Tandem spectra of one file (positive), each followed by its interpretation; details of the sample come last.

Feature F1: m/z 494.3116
strong (>30%): 459.2744 [C27H39O6+ (loss of H2O + NH3)] 441.2647 [C27H37O5+ (loss of 2 H2O + NH3)] 215.1434 [C15H19O+] 117.0703 [C9H9+]
medium (5-30%): 55.0551 [C4H7+] 97.1018 [C7H13+] 79.0551 [C6H7+] 131.0857 [C10H11+] 227.1277 [C12H19O4+] 67.0551 [C5H7+] 125.0966 [C8H13O+] 91.0550 [C7H7+] 105.0705 [C8H9+] 81.0705 [C6H9+]
Interpretation: C27H44NO7+; most likely C27H40O7 as [M+NH4]+. No structure assigned. Estimated probability 0.90. Energy setting: 27.5.

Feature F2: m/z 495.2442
strong (>30%): 175.1484 [C13H19+] 211.1695 [C13H23O2+] 85.0291 [C4H5O2+] 119.0859 [C9H11+] 95.0861 [C7H11+] 81.0706 [C6H9+] 193.1590 [C13H21O+] 127.0394 [C6H7O3+] 133.1015 [C10H13+] 105.0704 [C8H9+] 229.1798 [C13H25O3+] 109.1018 [C8H13+] 105.0188 [C3H5O4+] 107.0860 [C8H11+]
Interpretation: C22H39O12+; most likely C22H38O12 as [M+H]+. No structure assigned. Estimated probability 0.96. Energy setting: 27.5.

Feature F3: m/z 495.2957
strong (>30%): 109.0652 [C7H9O+] 219.1381 [C14H19O2+] 259.1544 [C13H23O5+] 79.0550 [C6H7+] 93.0705 [C7H9+] 293.1750 [C17H25O4+] 107.0496 [C7H7O+] 477.2852 [C27H41O7+ (loss of H2O)] 81.0706 [C6H9+] 121.0651 [C8H9O+] 67.0551 [C5H7+] 91.0549 [C7H7+] 95.0497 [C6H7O+] 121.1015 [C9H13+]
Interpretation: Ion formula C27H43O8+; adduct and structure open. Estimated probability 0.97. Energy setting: 27.5.

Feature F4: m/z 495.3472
strong (>30%): 435.3261 [C30H43O2+ (loss of C2H4O2)] 159.1170 [C12H15+] 219.1744 [C15H23O+] 145.1012 [C11H13+] 119.0858 [C9H11+] 495.3502 [C32H47O4+ precursor] 93.0705 [C7H9+] 95.0862 [C7H11+] 105.0704 [C8H9+] 107.0860 [C8H11+] 81.0706 [C6H9+]
medium (5-30%): 67.0551 [C5H7+] 121.1015 [C9H13+] 131.0856 [C10H11+]
Interpretation: Ion formula C32H47O4+; adduct and structure open. Likely class: Prenol lipids. Estimated probability 0.99. Energy setting: 27.5.

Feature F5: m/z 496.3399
strong (>30%): 104.1075 [C5H14NO+] 184.0735 [C5H15NO4P+] 86.0971 [C5H12N+] 496.3404 [C24H51NO7P+ precursor]
medium (5-30%): 125.0002 [C2H6O4P+] 60.0817 [C3H10N+] 478.3293 [C24H49NO6P+ (loss of H2O)] 71.0738
weak (<5%): 98.9848 [H4O4P+] 57.0708 313.2734
Interpretation: Lipid: LPC 16:0 (C24H50NO7P, [M+H]+). Energy setting: 27.5.

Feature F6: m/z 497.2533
strong (>30%): 497.2543 [C29H37O7+ precursor] 147.0805 [C10H11O+] 159.0806 [C11H11O+] 161.0963 [C11H13O+] 171.1170 [C13H15+] 119.0859 [C9H11+] 91.0549 [C7H7+] 185.1326 [C14H17+] 419.2220 [C27H31O4+ (loss of C2H6O3)] 213.1275 [C15H17O+] 157.1014 [C12H13+]
medium (5-30%): 131.0858 [C10H11+] 437.2325 [C27H33O5+ (loss of C2H4O2)] 129.0701 [C10H9+]
Interpretation: Ion formula C29H37O7+; adduct and structure open. Estimated probability 0.91. Energy setting: 27.5.

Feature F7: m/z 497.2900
strong (>30%): 375.2325 [C26H31O2+] 357.2217 393.2427 [C26H33O3+] 147.0806 [C10H11O+]
medium (5-30%): 119.0859 [C9H11+] 233.1543 [C15H21O2+] 479.2791 [C30H39O5+ (loss of H2O)] 223.1122 [C16H15O+] 145.1018 [C11H13+] 161.0967 [C11H13O+] 263.1440 [C19H19O+] 91.0547 [C7H7+] 184.0732 [C9H12O4+•] 249.1272 [C18H17O+]
Interpretation: Ion formula C30H41O6+; adduct and structure open. Estimated probability 0.98. Energy setting: 27.5.

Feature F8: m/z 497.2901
strong (>30%): 393.2426 [C26H33O3+] 375.2322 [C26H31O2+] 161.0964 [C11H13O+] 119.0859 [C9H11+] 105.0704 [C8H9+]
medium (5-30%): 145.1014 [C11H13+] 171.1171 [C13H15+] 107.0859 [C8H11+] 91.0549 [C7H7+] 81.0707 [C6H9+] 157.1013 [C12H13+] 93.0706 [C7H9+] 81.0343 [C5H5O+] 213.1276 [C15H17O+]
Interpretation: Ion formula C30H41O6+; adduct and structure open. Estimated probability 0.97. Energy setting: 27.5.

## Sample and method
Species named by the depositors: Melia azedarach
Instrument: Q Exactive
Study: Reference metabolome of Melia azedarach, several tissues, redundant spectra removed
